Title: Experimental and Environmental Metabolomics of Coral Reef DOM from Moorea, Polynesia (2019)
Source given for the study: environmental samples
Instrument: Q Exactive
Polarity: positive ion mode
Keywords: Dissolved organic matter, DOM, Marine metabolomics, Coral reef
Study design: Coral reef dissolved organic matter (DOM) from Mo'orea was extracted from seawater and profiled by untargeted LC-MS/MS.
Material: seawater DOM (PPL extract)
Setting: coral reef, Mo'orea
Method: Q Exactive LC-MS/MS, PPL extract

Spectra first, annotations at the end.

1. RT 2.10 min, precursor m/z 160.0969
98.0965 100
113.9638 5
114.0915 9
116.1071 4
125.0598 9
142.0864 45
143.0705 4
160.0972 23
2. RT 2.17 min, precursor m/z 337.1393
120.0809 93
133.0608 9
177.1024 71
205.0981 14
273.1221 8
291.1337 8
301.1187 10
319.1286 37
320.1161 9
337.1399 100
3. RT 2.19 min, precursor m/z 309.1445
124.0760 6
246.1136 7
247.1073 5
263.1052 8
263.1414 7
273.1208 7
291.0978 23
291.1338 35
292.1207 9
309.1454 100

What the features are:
1 (160.0969): Ion C7H14NO3+, likely [M+H]+ of C7H13NO3; structure open. Confidence 0.93.
Possible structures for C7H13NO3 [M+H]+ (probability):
7-amino-3-oxoheptanoic acid, NCCCCC(=O)CC(=O)O, p=0.10
not listed, p=0.90
Peak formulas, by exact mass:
98.0965 = C6H12N+ (CH2O3 lost)
114.0915 = C6H12NO+ (CH2O2 lost)
125.0598 = C7H9O2+ (H2O + NH3 lost)
142.0864 = C7H12NO2+ (H2O lost)
143.0705 = C7H11O3+ (NH3 lost)
160.0972 = precursor
2 (337.1393): Ion C16H21N2O6+, likely [M+H]+ of C16H20N2O6; structure open.
Peak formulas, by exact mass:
120.0809 = C8H10N+
133.0608 = C4H9N2O3+
177.1024 = C10H13N2O+
205.0981 = C11H13N2O2+
291.1337 = C15H19N2O4+ (CH2O2 lost)
301.1187 = C16H17N2O4+ (2 H2O lost)
319.1286 = C16H19N2O5+ (H2O lost)
337.1399 = precursor
3 (309.1445): Composition C15H21N2O5+; not identified further.
Peak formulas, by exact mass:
124.0760 = C7H10NO+
246.1136 = C14H16NO3+ (CH5NO2 lost)
247.1073 = C13H15N2O3+ (C2H6O2 lost)
291.1338 = C15H19N2O4+ (H2O lost)
309.1454 = precursor
